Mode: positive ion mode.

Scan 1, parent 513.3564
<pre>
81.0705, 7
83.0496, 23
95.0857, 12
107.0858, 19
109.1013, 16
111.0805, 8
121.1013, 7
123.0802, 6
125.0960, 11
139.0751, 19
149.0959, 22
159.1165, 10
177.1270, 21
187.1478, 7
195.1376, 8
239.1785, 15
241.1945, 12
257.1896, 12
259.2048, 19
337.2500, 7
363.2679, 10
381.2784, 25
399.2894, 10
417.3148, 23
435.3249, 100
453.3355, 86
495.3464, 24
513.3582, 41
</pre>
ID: Ion formula C32H49O5+; adduct and structure open. Confidence 0.99. Eluted at 457 s.
Assigned peaks: 513.3582: C32H49O5+ precursor; 495.3464: C32H47O4+ (loss of H2O); 453.3355: C30H45O3+ (loss of C2H4O2); 435.3249: C30H43O2+ (loss of C2H6O3); 417.3148: C30H41O+ (loss of C2H8O4); 399.2894: C26H39O3+; 381.2784: C26H37O2+; 363.2679: C26H35O+; 259.2048: C18H27O+; 257.1896: C18H25O+; 241.1945: C18H25+; 239.1785: C18H23+; 195.1376: C12H19O2+; 187.1478: C14H19+; 177.1270: C12H17O+; 159.1165: C12H15+; 149.0959: C10H13O+; 139.0751: C8H11O2+; 125.0960: C8H13O+; 123.0802: C8H11O+; 111.0805: C7H11O+; 109.1013: C8H13+; 107.0858: C8H11+; 95.0857: C7H11+; 83.0496: C5H7O+; 81.0705: C6H9+

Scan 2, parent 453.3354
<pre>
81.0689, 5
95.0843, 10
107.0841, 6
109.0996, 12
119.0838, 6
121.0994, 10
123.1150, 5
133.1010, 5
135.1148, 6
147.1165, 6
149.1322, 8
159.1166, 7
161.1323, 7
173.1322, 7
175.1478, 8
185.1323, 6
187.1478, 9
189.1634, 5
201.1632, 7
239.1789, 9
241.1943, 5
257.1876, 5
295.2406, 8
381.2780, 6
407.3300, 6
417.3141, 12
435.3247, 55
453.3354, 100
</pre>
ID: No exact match. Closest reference: Elemonic acid, CC(C)=CCCC(C(=O)O)C1CCC2(C)C3=C(CCC12C)C1(C)CCC(=O)C(C)(C)C1CC3 ([M+H]+ 455.3520), shifted by -2.0157 (-H2). Ion C30H45O3+, neutral C30H44O3. The formula is firmer than the structure. May be an in-source fragment of scan 1. Eluted at 458 s.
Assigned peaks: 453.3354: C30H45O3+ precursor; 435.3247: C30H43O2+ (loss of H2O); 417.3141: C30H41O+ (loss of 2 H2O); 407.3300: C29H43O+ (loss of CH2O2); 201.1632: C15H21+; 189.1634: C14H21+; 187.1478: C14H19+; 185.1323: C14H17+; 175.1478: C13H19+; 173.1322: C13H17+; 161.1323: C12H17+; 159.1166: C12H15+; 149.1322: C11H17+; 147.1165: C11H15+; 133.1010: C10H13+

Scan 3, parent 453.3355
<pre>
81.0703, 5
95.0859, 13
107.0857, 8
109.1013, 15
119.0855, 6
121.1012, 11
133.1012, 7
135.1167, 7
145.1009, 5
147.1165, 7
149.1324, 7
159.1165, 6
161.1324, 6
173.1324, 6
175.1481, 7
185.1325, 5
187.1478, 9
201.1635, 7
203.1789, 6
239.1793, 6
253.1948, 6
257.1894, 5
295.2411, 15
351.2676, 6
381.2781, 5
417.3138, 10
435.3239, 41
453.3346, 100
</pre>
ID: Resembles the [M+H]+ spectrum of Elemonic acid (CC(C)=CCCC(C(=O)O)C1CCC2(C)C3=C(CCC12C)C1(C)CCC(=O)C(C)(C)C1CC3, m/z 455.3520); the precursor differs by -H2. That gives C30H44O3 ([M+H]+). Treat the relationship as a lead only. May be an in-source fragment of scan 1. Eluted at 459 s.
Assigned peaks: 453.3346: C30H45O3+ precursor; 435.3239: C30H43O2+ (loss of H2O); 417.3138: C30H41O+ (loss of 2 H2O); 295.2411: C22H31+; 257.1894: C18H25O+; 203.1789: C15H23+; 201.1635: C15H21+; 187.1478: C14H19+; 185.1325: C14H17+; 175.1481: C13H19+; 173.1324: C13H17+; 161.1324: C12H17+; 159.1165: C12H15+; 149.1324: C11H17+; 147.1165: C11H15+; 145.1009: C11H13+; 135.1167: C10H15+; 133.1012: C10H13+; 119.0855: C9H11+; 109.1013: C8H13+; 107.0857: C8H11+; 95.0859: C7H11+; 81.0703: C6H9+

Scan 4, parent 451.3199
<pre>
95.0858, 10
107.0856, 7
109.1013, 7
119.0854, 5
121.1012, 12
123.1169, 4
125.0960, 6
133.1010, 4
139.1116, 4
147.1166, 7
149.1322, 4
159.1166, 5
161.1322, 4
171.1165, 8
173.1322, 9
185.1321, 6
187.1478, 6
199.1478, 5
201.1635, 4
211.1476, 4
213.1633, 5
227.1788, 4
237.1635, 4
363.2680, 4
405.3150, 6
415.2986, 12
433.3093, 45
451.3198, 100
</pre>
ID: Ion formula C30H43O3+; adduct and structure open. Confidence 0.99. Eluted at 460 s.
Assigned peaks: 451.3198: C30H43O3+ precursor; 433.3093: C30H41O2+ (loss of H2O); 415.2986: C30H39O+ (loss of 2 H2O); 405.3150: C29H41O+ (loss of CH2O2); 363.2680: C26H35O+ (loss of C4H8O2); 237.1635: C18H21+; 227.1788: C17H23+; 213.1633: C16H21+; 211.1476: C16H19+; 201.1635: C15H21+; 199.1478: C15H19+; 187.1478: C14H19+; 185.1321: C14H17+; 173.1322: C13H17+; 171.1165: C13H15+; 161.1322: C12H17+; 159.1166: C12H15+; 149.1322: C11H17+; 147.1166: C11H15+; 139.1116: C9H15O+; 133.1010: C10H13+; 125.0960: C8H13O+; 123.1169: C9H15+; 119.0854: C9H11+; 109.1013: C8H13+; 107.0856: C8H11+; 95.0858: C7H11+

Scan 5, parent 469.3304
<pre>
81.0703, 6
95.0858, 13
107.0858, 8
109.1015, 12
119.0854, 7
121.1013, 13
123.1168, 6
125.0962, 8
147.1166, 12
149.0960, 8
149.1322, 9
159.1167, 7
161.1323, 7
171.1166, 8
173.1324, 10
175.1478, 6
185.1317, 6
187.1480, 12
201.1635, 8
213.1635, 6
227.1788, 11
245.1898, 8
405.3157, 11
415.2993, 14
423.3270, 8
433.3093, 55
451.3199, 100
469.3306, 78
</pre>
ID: Ion formula C30H45O4+; adduct and structure open. Class: Steroids and steroid derivatives. Confidence 1.00. Eluted at 460 s.
Assigned peaks: 469.3306: C30H45O4+ precursor; 451.3199: C30H43O3+ (loss of H2O); 433.3093: C30H41O2+ (loss of 2 H2O); 423.3270: C29H43O2+ (loss of CH2O2); 415.2993: C30H39O+ (loss of 3 H2O); 405.3157: C29H41O+ (loss of CH2O2 + H2O); 245.1898: C17H25O+; 227.1788: C17H23+; 213.1635: C16H21+; 201.1635: C15H21+; 187.1480: C14H19+; 185.1317: C14H17+; 175.1478: C13H19+; 173.1324: C13H17+; 171.1166: C13H15+; 161.1323: C12H17+; 159.1167: C12H15+; 149.1322: C11H17+; 149.0960: C10H13O+; 147.1166: C11H15+; 125.0962: C8H13O+; 123.1168: C9H15+; 119.0854: C9H11+; 109.1015: C8H13+; 107.0858: C8H11+; 95.0858: C7H11+; 81.0703: C6H9+

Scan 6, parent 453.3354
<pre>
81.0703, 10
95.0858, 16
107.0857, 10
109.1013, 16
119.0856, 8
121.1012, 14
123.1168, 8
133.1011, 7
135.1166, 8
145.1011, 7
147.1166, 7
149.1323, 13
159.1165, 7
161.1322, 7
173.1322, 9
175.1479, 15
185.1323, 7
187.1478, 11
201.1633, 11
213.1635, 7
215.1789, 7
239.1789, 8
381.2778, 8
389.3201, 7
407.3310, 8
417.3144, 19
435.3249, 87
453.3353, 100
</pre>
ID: Level 3: related to the [M+H]+ ion of Elemonic acid, CC(C)=CCCC(C(=O)O)C1CCC2(C)C3=C(CCC12C)C1(C)CCC(=O)C(C)(C)C1CC3, with -H2 (-2.0157 Da). So [M+H]+ of C30H44O3. Treat the relationship as a lead only. Co-elutes with scan 1, which gives this ion as a fragment: possibly formed in the source. Eluted at 461 s.
Assigned peaks: 453.3353: C30H45O3+ precursor; 435.3249: C30H43O2+ (loss of H2O); 417.3144: C30H41O+ (loss of 2 H2O); 407.3310: C29H43O+ (loss of CH2O2); 215.1789: C16H23+; 213.1635: C16H21+; 201.1633: C15H21+; 187.1478: C14H19+; 185.1323: C14H17+; 175.1479: C13H19+; 173.1322: C13H17+; 161.1322: C12H17+; 159.1165: C12H15+; 149.1323: C11H17+; 147.1166: C11H15+; 145.1011: C11H13+; 135.1166: C10H15+; 133.1011: C10H13+; 123.1168: C9H15+; 119.0856: C9H11+; 109.1013: C8H13+; 107.0857: C8H11+; 95.0858: C7H11+; 81.0703: C6H9+

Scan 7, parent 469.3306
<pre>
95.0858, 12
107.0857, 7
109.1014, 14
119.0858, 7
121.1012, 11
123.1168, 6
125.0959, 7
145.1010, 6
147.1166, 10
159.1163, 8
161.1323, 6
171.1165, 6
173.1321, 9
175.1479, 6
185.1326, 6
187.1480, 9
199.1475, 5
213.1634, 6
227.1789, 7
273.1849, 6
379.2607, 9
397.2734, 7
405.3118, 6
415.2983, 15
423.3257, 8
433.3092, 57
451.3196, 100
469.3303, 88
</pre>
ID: Ion formula C30H45O4+; adduct and structure open. Confidence 1.00. Eluted at 461 s.
Assigned peaks: 469.3303: C30H45O4+ precursor; 451.3196: C30H43O3+ (loss of H2O); 433.3092: C30H41O2+ (loss of 2 H2O); 423.3257: C29H43O2+ (loss of CH2O2); 415.2983: C30H39O+ (loss of 3 H2O); 397.2734: C26H37O3+ (loss of C4H8O); 273.1849: C18H25O2+; 227.1789: C17H23+; 213.1634: C16H21+; 199.1475: C15H19+; 187.1480: C14H19+; 185.1326: C14H17+; 175.1479: C13H19+; 173.1321: C13H17+; 171.1165: C13H15+; 161.1323: C12H17+; 159.1163: C12H15+; 147.1166: C11H15+; 145.1010: C11H13+; 125.0959: C8H13O+; 123.1168: C9H15+; 119.0858: C9H11+; 109.1014: C8H13+; 107.0857: C8H11+; 95.0858: C7H11+

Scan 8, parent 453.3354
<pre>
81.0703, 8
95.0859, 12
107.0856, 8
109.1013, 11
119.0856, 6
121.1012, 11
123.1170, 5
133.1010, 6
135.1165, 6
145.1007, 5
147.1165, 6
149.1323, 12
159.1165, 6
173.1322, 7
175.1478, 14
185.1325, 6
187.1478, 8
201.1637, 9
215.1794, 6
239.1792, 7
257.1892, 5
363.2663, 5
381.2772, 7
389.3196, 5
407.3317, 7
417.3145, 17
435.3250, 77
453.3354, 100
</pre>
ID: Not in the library, but it fragments like Elemonic acid (CC(C)=CCCC(C(=O)O)C1CCC2(C)C3=C(CCC12C)C1(C)CCC(=O)C(C)(C)C1CC3) offset by -2.0157 = -H2. Ion C30H45O3+, neutral C30H44O3. Treat the relationship as a lead only. Eluted at 462 s.
Assigned peaks: 453.3354: C30H45O3+ precursor; 435.3250: C30H43O2+ (loss of H2O); 417.3145: C30H41O+ (loss of 2 H2O); 407.3317: C29H43O+ (loss of CH2O2); 257.1892: C18H25O+; 215.1794: C16H23+; 201.1637: C15H21+; 187.1478: C14H19+; 185.1325: C14H17+; 175.1478: C13H19+; 173.1322: C13H17+; 159.1165: C12H15+; 149.1323: C11H17+; 147.1165: C11H15+; 145.1007: C11H13+; 135.1165: C10H15+; 133.1010: C10H13+; 123.1170: C9H15+; 119.0856: C9H11+; 109.1013: C8H13+; 107.0856: C8H11+; 95.0859: C7H11+; 81.0703: C6H9+

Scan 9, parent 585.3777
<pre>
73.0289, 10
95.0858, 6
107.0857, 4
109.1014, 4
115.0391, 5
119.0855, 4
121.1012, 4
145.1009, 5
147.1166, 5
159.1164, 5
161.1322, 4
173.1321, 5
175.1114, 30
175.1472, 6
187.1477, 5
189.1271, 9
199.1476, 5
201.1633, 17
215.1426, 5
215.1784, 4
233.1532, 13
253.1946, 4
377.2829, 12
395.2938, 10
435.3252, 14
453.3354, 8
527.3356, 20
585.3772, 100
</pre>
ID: Ion formula C35H53O7+; adduct and structure open. Confidence 0.94. Eluted at 462 s.
Assigned peaks: 585.3772: C35H53O7+ precursor; 527.3356: C32H47O6+ (loss of C3H6O); 453.3354: C30H45O3+; 435.3252: C30H43O2+; 395.2938: C27H39O2+; 377.2829: C27H37O+; 253.1946: C19H25+; 233.1532: C15H21O2+; 215.1426: C15H19O+; 201.1633: C15H21+; 199.1476: C15H19+; 189.1271: C13H17O+; 187.1477: C14H19+; 175.1114: C12H15O+; 173.1321: C13H17+; 161.1322: C12H17+; 159.1164: C12H15+; 147.1166: C11H15+; 145.1009: C11H13+; 119.0855: C9H11+; 115.0391: C5H7O3+; 109.1014: C8H13+; 107.0857: C8H11+; 95.0858: C7H11+; 73.0289: C3H5O2+

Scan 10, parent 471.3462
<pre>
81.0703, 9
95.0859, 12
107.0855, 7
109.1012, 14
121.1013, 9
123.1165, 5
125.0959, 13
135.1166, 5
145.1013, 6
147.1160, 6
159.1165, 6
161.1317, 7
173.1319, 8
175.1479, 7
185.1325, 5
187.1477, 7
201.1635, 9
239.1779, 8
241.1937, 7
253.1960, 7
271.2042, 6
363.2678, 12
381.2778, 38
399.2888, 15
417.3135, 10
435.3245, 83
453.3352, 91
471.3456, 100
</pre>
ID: Ion formula C30H47O4+; adduct and structure open. Confidence 1.00. Eluted at 462 s.
Assigned peaks: 471.3456: C30H47O4+ precursor; 453.3352: C30H45O3+ (loss of H2O); 435.3245: C30H43O2+ (loss of 2 H2O); 417.3135: C30H41O+ (loss of 3 H2O); 399.2888: C26H39O3+ (loss of C4H8O); 381.2778: C26H37O2+ (loss of C4H10O2); 253.1960: C19H25+; 201.1635: C15H21+; 187.1477: C14H19+; 185.1325: C14H17+; 175.1479: C13H19+; 173.1319: C13H17+; 161.1317: C12H17+; 159.1165: C12H15+; 145.1013: C11H13+; 135.1166: C10H15+; 125.0959: C8H13O+; 123.1165: C9H15+; 109.1012: C8H13+; 107.0855: C8H11+; 95.0859: C7H11+; 81.0703: C6H9+

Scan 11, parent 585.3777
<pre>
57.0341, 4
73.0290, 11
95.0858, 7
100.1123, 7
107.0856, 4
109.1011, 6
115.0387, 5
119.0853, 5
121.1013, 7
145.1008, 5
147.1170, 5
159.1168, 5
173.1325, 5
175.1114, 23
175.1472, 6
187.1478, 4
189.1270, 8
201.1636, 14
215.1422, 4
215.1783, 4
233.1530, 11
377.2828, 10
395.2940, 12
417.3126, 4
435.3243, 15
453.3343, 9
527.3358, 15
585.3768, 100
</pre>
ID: Ion formula C35H53O7+; adduct and structure open. Confidence 0.94. Eluted at 463 s.
Assigned peaks: 585.3768: C35H53O7+ precursor; 527.3358: C32H47O6+ (loss of C3H6O); 435.3243: C30H43O2+; 395.2940: C27H39O2+; 377.2828: C27H37O+; 233.1530: C15H21O2+; 215.1422: C15H19O+; 201.1636: C15H21+; 189.1270: C13H17O+; 187.1478: C14H19+; 175.1114: C12H15O+; 173.1325: C13H17+; 159.1168: C12H15+; 147.1170: C11H15+; 145.1008: C11H13+; 119.0853: C9H11+; 115.0387: C5H7O3+; 109.1011: C8H13+; 107.0856: C8H11+; 95.0858: C7H11+; 73.0290: C3H5O2+; 57.0341: C3H5O+

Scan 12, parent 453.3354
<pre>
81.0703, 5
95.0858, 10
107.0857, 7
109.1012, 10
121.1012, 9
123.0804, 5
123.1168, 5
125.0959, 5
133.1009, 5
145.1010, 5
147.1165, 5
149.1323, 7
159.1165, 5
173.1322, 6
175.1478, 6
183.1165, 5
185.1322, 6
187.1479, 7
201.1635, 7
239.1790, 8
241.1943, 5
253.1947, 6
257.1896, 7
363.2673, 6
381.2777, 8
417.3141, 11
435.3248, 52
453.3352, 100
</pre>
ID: Ion formula C30H45O3+; adduct and structure open. Confidence 0.99. Eluted at 463 s.
Assigned peaks: 453.3352: C30H45O3+ precursor; 435.3248: C30H43O2+ (loss of H2O); 417.3141: C30H41O+ (loss of 2 H2O); 381.2777: C26H37O2+ (loss of C4H8O); 363.2673: C26H35O+ (loss of C4H10O2); 257.1896: C18H25O+; 253.1947: C19H25+; 241.1943: C18H25+; 239.1790: C18H23+; 201.1635: C15H21+; 187.1479: C14H19+; 185.1322: C14H17+; 183.1165: C14H15+; 175.1478: C13H19+; 173.1322: C13H17+; 159.1165: C12H15+; 149.1323: C11H17+; 147.1165: C11H15+; 145.1010: C11H13+; 133.1009: C10H13+; 125.0959: C8H13O+; 123.1168: C9H15+; 123.0804: C8H11O+; 109.1012: C8H13+; 107.0857: C8H11+; 95.0858: C7H11+; 81.0703: C6H9+

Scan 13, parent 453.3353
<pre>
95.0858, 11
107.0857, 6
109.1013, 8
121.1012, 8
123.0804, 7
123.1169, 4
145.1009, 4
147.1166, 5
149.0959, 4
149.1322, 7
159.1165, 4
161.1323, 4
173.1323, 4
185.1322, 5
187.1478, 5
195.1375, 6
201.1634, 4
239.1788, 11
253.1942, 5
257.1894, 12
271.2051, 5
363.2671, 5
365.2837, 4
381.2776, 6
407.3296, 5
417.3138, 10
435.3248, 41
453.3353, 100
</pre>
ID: Ion formula C30H45O3+; adduct and structure open. Confidence 0.99. Eluted at 464 s.
Assigned peaks: 453.3353: C30H45O3+ precursor; 435.3248: C30H43O2+ (loss of H2O); 417.3138: C30H41O+ (loss of 2 H2O); 407.3296: C29H43O+ (loss of CH2O2); 381.2776: C26H37O2+ (loss of C4H8O); 365.2837: C26H37O+ (loss of C4H8O2); 363.2671: C26H35O+ (loss of C4H10O2); 271.2051: C19H27O+; 257.1894: C18H25O+; 253.1942: C19H25+; 239.1788: C18H23+; 201.1634: C15H21+; 195.1375: C12H19O2+; 187.1478: C14H19+; 185.1322: C14H17+; 173.1323: C13H17+; 161.1323: C12H17+; 159.1165: C12H15+; 149.1322: C11H17+; 149.0959: C10H13O+; 147.1166: C11H15+; 145.1009: C11H13+; 123.1169: C9H15+; 123.0804: C8H11O+; 109.1013: C8H13+; 107.0857: C8H11+; 95.0858: C7H11+

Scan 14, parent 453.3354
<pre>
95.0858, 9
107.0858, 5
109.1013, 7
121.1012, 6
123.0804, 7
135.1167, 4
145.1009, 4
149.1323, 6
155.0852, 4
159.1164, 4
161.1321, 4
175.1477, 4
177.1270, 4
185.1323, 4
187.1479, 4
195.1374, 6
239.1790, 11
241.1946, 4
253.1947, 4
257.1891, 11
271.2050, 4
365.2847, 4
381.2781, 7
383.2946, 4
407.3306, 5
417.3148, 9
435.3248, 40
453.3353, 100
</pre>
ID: Ion formula C30H45O3+; adduct and structure open. Confidence 0.99. Eluted at 465 s.
Assigned peaks: 453.3353: C30H45O3+ precursor; 435.3248: C30H43O2+ (loss of H2O); 417.3148: C30H41O+ (loss of 2 H2O); 407.3306: C29H43O+ (loss of CH2O2); 383.2946: C26H39O2+ (loss of C4H6O); 381.2781: C26H37O2+ (loss of C4H8O); 365.2847: C26H37O+ (loss of C4H8O2); 271.2050: C19H27O+; 257.1891: C18H25O+; 253.1947: C19H25+; 241.1946: C18H25+; 239.1790: C18H23+; 195.1374: C12H19O2+; 187.1479: C14H19+; 185.1323: C14H17+; 177.1270: C12H17O+; 175.1477: C13H19+; 161.1321: C12H17+; 159.1164: C12H15+; 155.0852: C12H11+; 149.1323: C11H17+; 145.1009: C11H13+; 135.1167: C10H15+; 123.0804: C8H11O+; 109.1013: C8H13+; 107.0858: C8H11+; 95.0858: C7H11+

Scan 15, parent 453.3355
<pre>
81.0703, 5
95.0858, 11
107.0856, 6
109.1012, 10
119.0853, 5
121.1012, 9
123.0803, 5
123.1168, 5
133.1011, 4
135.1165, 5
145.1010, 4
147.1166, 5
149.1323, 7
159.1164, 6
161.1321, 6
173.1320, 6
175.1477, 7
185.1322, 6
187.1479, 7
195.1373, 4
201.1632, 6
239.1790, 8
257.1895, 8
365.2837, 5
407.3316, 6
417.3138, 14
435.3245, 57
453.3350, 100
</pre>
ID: Ion formula C30H45O3+; adduct and structure open. Confidence 0.99. Eluted at 466 s.
Assigned peaks: 453.3350: C30H45O3+ precursor; 435.3245: C30H43O2+ (loss of H2O); 417.3138: C30H41O+ (loss of 2 H2O); 407.3316: C29H43O+ (loss of CH2O2); 365.2837: C26H37O+ (loss of C4H8O2); 257.1895: C18H25O+; 239.1790: C18H23+; 201.1632: C15H21+; 195.1373: C12H19O2+; 187.1479: C14H19+; 185.1322: C14H17+; 175.1477: C13H19+; 173.1320: C13H17+; 161.1321: C12H17+; 159.1164: C12H15+; 149.1323: C11H17+; 147.1166: C11H15+; 145.1010: C11H13+; 135.1165: C10H15+; 133.1011: C10H13+; 123.1168: C9H15+; 123.0803: C8H11O+; 119.0853: C9H11+; 109.1012: C8H13+; 107.0856: C8H11+; 95.0858: C7H11+; 81.0703: C6H9+

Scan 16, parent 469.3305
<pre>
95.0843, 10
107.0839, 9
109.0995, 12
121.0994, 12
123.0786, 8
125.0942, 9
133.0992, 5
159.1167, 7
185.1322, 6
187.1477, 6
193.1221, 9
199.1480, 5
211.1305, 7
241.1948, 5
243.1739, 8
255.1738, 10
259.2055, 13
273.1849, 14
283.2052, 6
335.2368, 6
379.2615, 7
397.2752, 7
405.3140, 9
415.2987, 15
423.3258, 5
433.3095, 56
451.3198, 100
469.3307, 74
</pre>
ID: Ion formula C30H45O4+; adduct and structure open. Confidence 0.99. Eluted at 467 s.
Assigned peaks: 469.3307: C30H45O4+ precursor; 451.3198: C30H43O3+ (loss of H2O); 433.3095: C30H41O2+ (loss of 2 H2O); 423.3258: C29H43O2+ (loss of CH2O2); 415.2987: C30H39O+ (loss of 3 H2O); 405.3140: C29H41O+ (loss of CH2O2 + H2O); 397.2752: C26H37O3+ (loss of C4H8O); 379.2615: C26H35O2+ (loss of C4H10O2); 335.2368: C24H31O+; 283.2052: C20H27O+; 273.1849: C18H25O2+; 259.2055: C18H27O+; 255.1738: C18H23O+; 243.1739: C17H23O+; 241.1948: C18H25+; 199.1480: C15H19+; 193.1221: C12H17O2+; 187.1477: C14H19+; 185.1322: C14H17+; 159.1167: C12H15+

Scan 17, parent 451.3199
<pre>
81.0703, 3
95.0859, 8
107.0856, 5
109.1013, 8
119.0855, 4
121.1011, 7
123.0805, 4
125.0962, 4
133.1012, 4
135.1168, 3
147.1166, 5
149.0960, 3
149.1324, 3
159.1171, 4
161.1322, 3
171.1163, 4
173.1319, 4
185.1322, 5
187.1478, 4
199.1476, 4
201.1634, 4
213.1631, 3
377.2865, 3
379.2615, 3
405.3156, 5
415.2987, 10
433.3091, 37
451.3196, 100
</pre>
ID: Ion formula C30H43O3+; adduct and structure open. Confidence 0.99. Eluted at 468 s.
Assigned peaks: 451.3196: C30H43O3+ precursor; 433.3091: C30H41O2+ (loss of H2O); 415.2987: C30H39O+ (loss of 2 H2O); 405.3156: C29H41O+ (loss of CH2O2); 379.2615: C26H35O2+ (loss of C4H8O); 213.1631: C16H21+; 201.1634: C15H21+; 199.1476: C15H19+; 187.1478: C14H19+; 185.1322: C14H17+; 173.1319: C13H17+; 171.1163: C13H15+; 161.1322: C12H17+; 159.1171: C12H15+; 149.1324: C11H17+; 149.0960: C10H13O+; 147.1166: C11H15+; 135.1168: C10H15+; 133.1012: C10H13+; 125.0962: C8H13O+; 123.0805: C8H11O+; 119.0855: C9H11+; 109.1013: C8H13+; 107.0856: C8H11+; 95.0859: C7H11+; 81.0703: C6H9+

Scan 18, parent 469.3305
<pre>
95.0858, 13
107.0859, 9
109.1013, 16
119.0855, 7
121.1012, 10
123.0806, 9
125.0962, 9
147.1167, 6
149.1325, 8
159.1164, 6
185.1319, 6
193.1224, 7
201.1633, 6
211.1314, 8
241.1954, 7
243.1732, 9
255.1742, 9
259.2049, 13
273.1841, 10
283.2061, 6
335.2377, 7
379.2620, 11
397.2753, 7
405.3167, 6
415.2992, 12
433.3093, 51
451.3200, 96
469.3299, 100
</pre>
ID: Ion formula C30H45O4+; adduct and structure open. Confidence 1.00. Eluted at 468 s.
Assigned peaks: 469.3299: C30H45O4+ precursor; 451.3200: C30H43O3+ (loss of H2O); 433.3093: C30H41O2+ (loss of 2 H2O); 415.2992: C30H39O+ (loss of 3 H2O); 405.3167: C29H41O+ (loss of CH2O2 + H2O); 397.2753: C26H37O3+ (loss of C4H8O); 379.2620: C26H35O2+ (loss of C4H10O2); 335.2377: C24H31O+; 283.2061: C20H27O+; 273.1841: C18H25O2+; 259.2049: C18H27O+; 255.1742: C18H23O+; 241.1954: C18H25+; 201.1633: C15H21+; 193.1224: C12H17O2+; 185.1319: C14H17+; 159.1164: C12H15+; 149.1325: C11H17+; 147.1167: C11H15+; 125.0962: C8H13O+; 123.0806: C8H11O+; 119.0855: C9H11+; 109.1013: C8H13+; 107.0859: C8H11+; 95.0858: C7H11+

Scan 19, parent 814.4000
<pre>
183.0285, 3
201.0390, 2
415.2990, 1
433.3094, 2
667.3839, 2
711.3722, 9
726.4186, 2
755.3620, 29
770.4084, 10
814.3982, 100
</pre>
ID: Unassigned. Eluted at 469 s.

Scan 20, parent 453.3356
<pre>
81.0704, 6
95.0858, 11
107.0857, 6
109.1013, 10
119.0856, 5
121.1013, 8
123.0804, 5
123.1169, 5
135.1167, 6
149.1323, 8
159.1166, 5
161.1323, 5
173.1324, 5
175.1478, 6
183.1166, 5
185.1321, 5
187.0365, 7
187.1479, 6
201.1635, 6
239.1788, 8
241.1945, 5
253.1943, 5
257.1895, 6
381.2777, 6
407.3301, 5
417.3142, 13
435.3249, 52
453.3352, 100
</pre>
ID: Ion formula C30H45O3+; adduct and structure open. Confidence 0.99. Eluted at 469 s.
Assigned peaks: 453.3352: C30H45O3+ precursor; 435.3249: C30H43O2+ (loss of H2O); 417.3142: C30H41O+ (loss of 2 H2O); 407.3301: C29H43O+ (loss of CH2O2); 381.2777: C26H37O2+ (loss of C4H8O); 257.1895: C18H25O+; 253.1943: C19H25+; 241.1945: C18H25+; 239.1788: C18H23+; 201.1635: C15H21+; 187.1479: C14H19+; 185.1321: C14H17+; 183.1166: C14H15+; 175.1478: C13H19+; 173.1324: C13H17+; 161.1323: C12H17+; 159.1166: C12H15+; 149.1323: C11H17+; 135.1167: C10H15+; 123.1169: C9H15+; 123.0804: C8H11O+; 119.0856: C9H11+; 109.1013: C8H13+; 107.0857: C8H11+; 95.0858: C7H11+; 81.0704: C6H9+

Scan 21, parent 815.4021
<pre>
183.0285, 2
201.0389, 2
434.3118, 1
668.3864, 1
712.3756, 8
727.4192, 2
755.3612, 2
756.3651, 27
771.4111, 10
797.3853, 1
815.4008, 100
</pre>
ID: Not annotated. Eluted at 469 s.

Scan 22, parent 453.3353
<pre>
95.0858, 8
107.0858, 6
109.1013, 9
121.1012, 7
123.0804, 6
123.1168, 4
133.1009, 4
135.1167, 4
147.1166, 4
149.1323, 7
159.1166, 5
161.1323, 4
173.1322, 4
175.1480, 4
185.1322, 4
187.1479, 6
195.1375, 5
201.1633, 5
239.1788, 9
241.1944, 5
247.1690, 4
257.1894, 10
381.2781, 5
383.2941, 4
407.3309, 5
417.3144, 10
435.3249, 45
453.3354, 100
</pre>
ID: Ion formula C30H45O3+; adduct and structure open. Confidence 0.99. Eluted at 471 s.
Assigned peaks: 453.3354: C30H45O3+ precursor; 435.3249: C30H43O2+ (loss of H2O); 417.3144: C30H41O+ (loss of 2 H2O); 407.3309: C29H43O+ (loss of CH2O2); 383.2941: C26H39O2+ (loss of C4H6O); 381.2781: C26H37O2+ (loss of C4H8O); 257.1894: C18H25O+; 247.1690: C16H23O2+; 241.1944: C18H25+; 239.1788: C18H23+; 201.1633: C15H21+; 195.1375: C12H19O2+; 187.1479: C14H19+; 185.1322: C14H17+; 175.1480: C13H19+; 173.1322: C13H17+; 161.1323: C12H17+; 159.1166: C12H15+; 149.1323: C11H17+; 147.1166: C11H15+; 135.1167: C10H15+; 133.1009: C10H13+; 123.1168: C9H15+; 123.0804: C8H11O+; 109.1013: C8H13+; 107.0858: C8H11+; 95.0858: C7H11+

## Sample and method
Organism or sample type: Actaea racemosa
Instrument: Orbitrap Fusion
Run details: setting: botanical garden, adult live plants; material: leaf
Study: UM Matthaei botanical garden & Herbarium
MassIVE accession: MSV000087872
